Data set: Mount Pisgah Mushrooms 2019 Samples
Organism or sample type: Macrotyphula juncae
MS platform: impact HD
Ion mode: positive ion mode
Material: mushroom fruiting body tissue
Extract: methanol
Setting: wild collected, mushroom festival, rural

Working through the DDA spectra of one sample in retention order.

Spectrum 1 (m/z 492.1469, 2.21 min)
strong (>30%): 492.1466 [C20H20F2N7O6+ (precursor)]
medium (5-30%): 446.1390 [C19H18F2N7O4+ (loss of CH2O2)] 447.1430 474.1344 [C20H18F2N7O5+ (loss of H2O)]
weak (<5%): 70.0339 84.0523 319.0880 337.1010 355.1082 364.1109 365.0953 383.1062 411.1023 [C19H13F2N6O3+ (loss of CH7NO3)] 428.1292 [C19H16F2N7O3+ (loss of CH2O2 + H2O)] 430.1425 [C19H18F2N7O3+ (loss of CH2O3)] 464.1510 [C19H20F2N7O5+ (loss of CO)] 475.1386 490.1304
Call: Formula C20H19F2N7O6 ([M+H]+), rings plus double bonds: 14. No structure assigned.

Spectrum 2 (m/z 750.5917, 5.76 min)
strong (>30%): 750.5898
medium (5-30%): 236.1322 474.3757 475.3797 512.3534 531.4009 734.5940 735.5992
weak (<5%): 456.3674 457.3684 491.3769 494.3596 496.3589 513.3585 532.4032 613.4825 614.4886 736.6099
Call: Unassigned.

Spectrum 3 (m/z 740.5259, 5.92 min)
strong (>30%): 599.5012 [C39H67O4+] 600.5046 619.3768
medium (5-30%): 95.0560 99.0525 122.0796 135.0953 137.1096 163.1281 263.2237 [C17H29NO+•] 293.1974 337.2705 461.1913 481.2947 620.3812 621.3795 622.0230 737.5191
Call: phosphatidylethanolamine; PE 36:4; C41H74NO8P; [M+H]+. Sum composition; the individual chains are not resolved.

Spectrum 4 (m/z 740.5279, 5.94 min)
strong (>30%): 599.5026 [C39H67O4+] 600.5065
medium (5-30%): 97.0742 133.0788 135.0936 137.1097 263.2232 277.2103 295.2078 306.2713 337.2574 353.2587 437.1907 499.3752 [C25H56O7P+] 601.5109 619.3788 645.4728 736.6044
Call: PE 36:4, C41H74NO8P, [M+H]+; phosphatidylethanolamine by its class-specific fragments.

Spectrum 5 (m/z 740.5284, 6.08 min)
strong (>30%): 599.5007 [C39H67O4+] 600.4987 [C38H66NO4+]
medium (5-30%): 81.0387 107.0595 109.0754 263.2218 [C14H31O4+] 277.2059 306.2697 337.2599 461.1954 601.4953 [C35H70O5P+] 619.3800 620.3698 621.3947 622.0292 627.4631 737.4836
weak (<5%): 437.2019
Call: PE 36:4, C41H74NO8P, [M+H]+; phosphatidylethanolamine by its class-specific fragments.

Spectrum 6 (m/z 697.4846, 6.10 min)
strong (>30%): 599.5007 [C39H67O4+ (loss of H3PO4)] 600.5037
medium (5-30%): 83.0573 109.0763 135.0975 137.1117 161.1156 263.2223 [C14H31O4+] 264.2322 337.2622 338.2668 597.4838 598.4877 601.5022 622.0211 695.4641
weak (<5%): 149.1135 175.1288
Call: Likely formula C39H69O8P ([M+H]+, ion C39H70O8P+). Likely class: Glycerophospholipids. Estimated probability 0.92.

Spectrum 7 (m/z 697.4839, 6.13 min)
strong (>30%): 599.5040 [C39H67O4+ (loss of H3PO4)] 600.5048
medium (5-30%): 81.0403 91.0271 95.0576 107.0595 109.0770 123.0922 149.1097 175.1265 263.2243 264.2314 319.2548 337.2665 338.2699 597.4809 601.5060
weak (<5%): 695.4484
Call: Likely formula C39H69O8P ([M+H]+, ion C39H70O8P+). Estimated probability 0.91.

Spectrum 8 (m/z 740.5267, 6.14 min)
strong (>30%): 599.5060 [C39H67O4+] 600.5061
medium (5-30%): 125.0765 142.9271 144.0849 163.1276 176.0470 [C6H11NO3P+] 263.2242 [C17H29NO+•] 337.2635 461.2020 462.2003 601.5037 619.3742 620.3876 645.4618 [C39H66O5P+ (loss of C2H9NO3)] 706.5596 737.6147 738.6182
Call: phosphatidylethanolamine; PE 36:4; C41H74NO8P; [M+H]+.

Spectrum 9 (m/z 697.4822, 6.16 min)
strong (>30%): 599.5034 [C39H67O4+ (loss of H3PO4)] 600.5065
medium (5-30%): 81.0421 95.0589 109.0763 154.9875 189.1460 263.2221 [C14H31O4+] 337.2642 597.4822 601.5033
weak (<5%): 67.0236 85.0707 107.0587 133.0781 163.1333 175.1296 694.4756
Call: Likely formula C39H69O8P ([M+H]+, ion C39H70O8P+). Likely class: Glycerophospholipids. Estimated probability 0.91.

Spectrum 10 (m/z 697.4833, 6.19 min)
strong (>30%): 599.5043 [C39H67O4+ (loss of H3PO4)] 600.5079
medium (5-30%): 95.0581 109.0762 161.1094 175.1273 245.2146 263.2238 264.2275 337.2641 597.4860 [C39H65O4+ (loss of H5O4P)] 601.5143 694.4500
weak (<5%): 133.0780 147.0962 151.1293 154.9869 695.4633
Call: Likely formula C39H69O8P ([M+H]+, ion C39H70O8P+). Likely class: Glycerophospholipids. Estimated probability 0.92.

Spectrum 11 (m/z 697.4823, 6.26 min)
strong (>30%): 599.5026 [C39H67O4+ (loss of H3PO4)] 600.5061
medium (5-30%): 95.0584 109.0750 149.1120 154.9889 [C6H4O3P+] 163.1275 263.2243 337.2669 338.2685 601.5096
weak (<5%): 81.0415 121.0784 123.0940 137.1106 161.1120 264.2263 474.3707
Call: Likely formula C39H69O8P ([M+H]+, ion C39H70O8P+). Estimated probability 0.92.

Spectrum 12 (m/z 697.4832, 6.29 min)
strong (>30%): 599.5032 [C39H67O4+ (loss of H3PO4)] 600.5075
medium (5-30%): 81.0405 95.0577 109.0746 133.0778 245.2093 263.2226 [C14H31O4+] 337.2638 601.5125
weak (<5%): 93.0417 121.0764 137.1104 149.1113 154.9903 161.1103 175.1291 338.2682
Call: Likely formula C39H69O8P ([M+H]+, ion C39H70O8P+). Likely class: Glycerophospholipids. Estimated probability 0.93.

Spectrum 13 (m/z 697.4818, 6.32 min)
strong (>30%): 599.5018 [C39H67O4+ (loss of H3PO4)] 600.5074
medium (5-30%): 81.0422 95.0580 107.0591 109.0762 245.2132 263.2237 264.2272 337.2639 338.2691 601.5099
weak (<5%): 121.0768 123.0932 133.0781 137.1089 154.9891 [C6H4O3P+] 175.1292
Call: Likely formula C39H69O8P ([M+H]+, ion C39H70O8P+). Likely class: Glycerophospholipids. Estimated probability 0.92.

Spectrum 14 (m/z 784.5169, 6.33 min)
strong (>30%): 599.5029 [C39H67O4+] 600.5078
medium (5-30%): 95.0575 184.0543 207.9819 263.2262 337.2648 350.2610 601.5082
weak (<5%): 81.0406 109.0762 137.1081 161.1116 193.1396 264.2284 338.2679 351.2689 782.5503
Call: [M+H]+ of PS 36:4, C42H74NO10P (rule-based lipid annotation).

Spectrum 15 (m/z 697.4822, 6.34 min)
strong (>30%): 599.5021 [C39H67O4+ (loss of H3PO4)] 600.5054
medium (5-30%): 81.0408 95.0577 109.0745 123.0938 151.1268 154.9895 [C6H4O3P+] 245.2104 [C14H29O3+] 263.2233 337.2634 601.5079
weak (<5%): 121.0768 137.1084 161.1109 163.1293 175.1273 338.2660
Call: Likely formula C39H69O8P ([M+H]+, ion C39H70O8P+). Estimated probability 0.93.

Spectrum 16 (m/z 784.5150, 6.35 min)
strong (>30%): 599.5023 [C39H67O4+] 600.5061
medium (5-30%): 184.0548 207.9807 263.2240 [C17H29NO+•] 337.2649 350.2615 601.5098
weak (<5%): 81.0404 95.0576 121.0747 135.0928 149.1100 154.9884 245.2111 264.2296 338.2743 763.6269
Call: Fragments are those of a phosphatidylserine. Mass fits PS 36:4, C42H74NO10P, as [M+H]+. Sum composition; the individual chains are not resolved.

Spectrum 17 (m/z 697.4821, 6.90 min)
strong (>30%): 599.5034 [C39H67O4+ (loss of H3PO4)] 600.5074
medium (5-30%): 95.0580 109.0749 121.0769 123.0926 154.9882 245.2124 [C14H29O3+] 263.2243 264.2267 276.2562 337.2643 338.2700 597.4840 598.4896 601.5134 695.4667
weak (<5%): 163.1274
Call: Likely formula C39H69O8P ([M+H]+, ion C39H70O8P+). Likely class: Glycerophospholipids. Estimated probability 0.92.

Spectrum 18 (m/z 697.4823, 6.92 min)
strong (>30%): 599.5037 [C39H67O4+ (loss of H3PO4)] 600.5040
medium (5-30%): 95.0585 109.0745 121.0770 123.0930 154.9888 [C6H4O3P+] 161.1133 245.2125 [C14H29O3+] 263.2229 [C14H31O4+] 299.0535 337.2656 597.4852 [C39H65O4+ (loss of H5O4P)] 598.4934 601.5076 695.4680
weak (<5%): 149.1091 338.2732
Call: Likely formula C39H69O8P ([M+H]+, ion C39H70O8P+). Likely class: Glycerophospholipids. Estimated probability 0.92.

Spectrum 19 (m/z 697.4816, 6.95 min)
strong (>30%): 597.4883 [C39H65O4+ (loss of H5O4P)] 599.5037 [C39H67O4+ (loss of H3PO4)] 600.5070
medium (5-30%): 81.0399 95.0579 109.0755 121.0783 123.0918 135.0952 137.1080 154.9873 245.2136 263.2244 337.2632 541.4634 [C36H61O3+] 598.4903 601.5129 695.4629
Call: Likely formula C39H69O8P ([M+H]+, ion C39H70O8P+). Likely class: Glycerophospholipids. Estimated probability 0.92.

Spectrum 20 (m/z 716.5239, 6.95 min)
strong (>30%): 575.5028 [C37H67O4+] 576.5047 599.5023 600.5062 621.4835 [C34H70O7P+ (loss of C5H5NO)]
medium (5-30%): 81.0401 95.0592 109.0744 120.9415 123.0918 133.0777 135.0944 263.2240 [C17H29NO+•] 337.2676 439.2151 577.5063 622.4887 623.5029 [C34H72O7P+ (loss of C5H3NO)]
Call: [M+H]+ of PE 34:2, C39H74NO8P (rule-based lipid annotation).

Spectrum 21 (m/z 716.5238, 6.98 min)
strong (>30%): 575.5015 [C37H67O4+] 576.5043 599.5012 621.4840 [C34H70O7P+ (loss of C5H5NO)]
medium (5-30%): 95.0582 120.9414 263.2243 [C17H29NO+•] 337.2650 577.5056 600.5060 601.5084 622.4858
weak (<5%): 107.0590 109.0762 121.0773 123.0935 306.2680 439.2173
Call: phosphatidylethanolamine; PE 34:2; C39H74NO8P; [M+H]+.

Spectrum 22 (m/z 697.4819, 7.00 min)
strong (>30%): 597.4862 [C39H65O4+ (loss of H5O4P)] 599.5042 [C39H67O4+ (loss of H3PO4)] 600.5081
medium (5-30%): 95.0582 109.0744 154.9893 [C6H4O3P+] 263.2246 337.2634 598.4891 601.5052
weak (<5%): 81.0404 135.0934 137.1087 161.1131 245.2153 338.2667 541.4630 [C36H61O3+] 695.4686
Call: Likely formula C39H69O8P ([M+H]+, ion C39H70O8P+). Likely class: Glycerophospholipids. Estimated probability 0.92.

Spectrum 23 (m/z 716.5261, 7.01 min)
strong (>30%): 575.5026 [C37H67O4+] 576.5049 599.5024 621.4858 [C34H70O7P+ (loss of C5H5NO)]
medium (5-30%): 95.0582 120.9410 123.0926 263.2219 [C14H31O4+] 306.2672 337.2638 577.5076 600.5049 622.4901
weak (<5%): 109.0757 121.0761 245.2122 [C14H29O3+] 264.2242 439.2180
Call: [M+H]+ of PE 34:2, C39H74NO8P (rule-based lipid annotation).

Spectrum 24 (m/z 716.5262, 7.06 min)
strong (>30%): 575.5020 [C37H67O4+] 576.5053 599.5035 621.4858 [C34H70O7P+ (loss of C5H5NO)]
medium (5-30%): 109.0762 120.9420 123.0925 239.2195 263.2232 [C17H29NO+•] 337.2639 439.2136 577.5087 600.5078 622.4894
weak (<5%): 161.1102 264.2280 338.2681 601.5084
Call: Level 3: PE 34:2 | C39H74NO8P | [M+H]+.

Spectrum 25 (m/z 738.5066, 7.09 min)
strong (>30%): 163.9871 461.2004 575.5018 [C37H67O4+] 597.4877 [C39H65O4+] 598.4890 619.4691 [C34H68O7P+] 695.4573 738.5073 [C41H73NO8P+ (precursor)]
medium (5-30%): 120.9404 576.5089 599.5031 [C39H67O4+] 601.5151 620.4727 637.4782 639.4899 696.4620 [C38H67NO8P+ (loss of C3H6)] 735.5982 736.6082
Call: Fragments are those of a phosphatidylethanolamine. Mass fits PE 36:5, C41H72NO8P, as [M+H]+.

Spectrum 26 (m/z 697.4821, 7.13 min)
strong (>30%): 599.5019 [C39H67O4+ (loss of H3PO4)] 600.5042
medium (5-30%): 81.0391 95.0579 121.0744 135.0932 245.2117 [C14H29O3+] 263.2249 337.2663 338.2674 597.4865 [C39H65O4+ (loss of H5O4P)] 598.4854 601.5085 695.4664
weak (<5%): 98.9574 105.0430 137.1107 163.1268
Call: Likely formula C39H69O8P ([M+H]+, ion C39H70O8P+). Likely class: Glycerophospholipids. Estimated probability 0.92.

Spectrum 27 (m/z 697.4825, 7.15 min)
strong (>30%): 599.5032 [C39H67O4+ (loss of H3PO4)] 600.5080
medium (5-30%): 95.0584 147.0946 245.2109 [C14H29O3+] 263.2240 337.2617 597.4854 [C39H65O4+ (loss of H5O4P)] 598.4962 601.5052 695.4637
weak (<5%): 81.0388 107.0570 133.0770 149.1111 236.1387 319.2555 543.4724
Call: Likely formula C39H69O8P ([M+H]+, ion C39H70O8P+). Likely class: Glycerophospholipids. Estimated probability 0.91.

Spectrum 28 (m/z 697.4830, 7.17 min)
strong (>30%): 599.5030 [C39H67O4+ (loss of H3PO4)] 600.5058
medium (5-30%): 95.0580 109.0765 123.0933 154.9893 [C6H4O3P+] 175.1259 245.2148 263.2239 264.2236 337.2631 597.4825 601.5193 [C39H69O4+ (loss of HO4P)]
weak (<5%): 81.0413 135.0932 163.1272 320.2574 598.4945
Call: Likely formula C39H69O8P ([M+H]+, ion C39H70O8P+). Likely class: Glycerophospholipids. Estimated probability 0.92.

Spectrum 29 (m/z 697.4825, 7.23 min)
strong (>30%): 599.5044 [C39H67O4+ (loss of H3PO4)] 600.5054
medium (5-30%): 95.0563 98.9568 119.0615 123.0903 149.1103 154.9911 161.1121 245.2110 [C14H29O3+] 263.2227 [C14H31O4+] 319.2521 337.2620 365.0978 597.4826 601.5131 622.0358 695.4526
Call: Likely formula C39H69O8P ([M+H]+, ion C39H70O8P+). Likely class: Glycerophospholipids. Estimated probability 0.90.

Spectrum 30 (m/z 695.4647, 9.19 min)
strong (>30%): 575.5021 [C35H68NaO4+] 576.5049 597.4863 [C37H66NaO4+ (loss of H3PO4)] 598.4833 695.4655 [C37H69NaO8P+ (precursor)]
medium (5-30%): 120.9414 123.0933 158.9427 162.0308 176.0493 216.9091 226.9336 252.9527 263.2259 415.2193 577.5097 599.5005 [C37H68NaO4+ (loss of HO4P)] 601.5240
Call: [M+Na]+ of PA 34:2, C37H69O8P. Estimated probability 0.93.
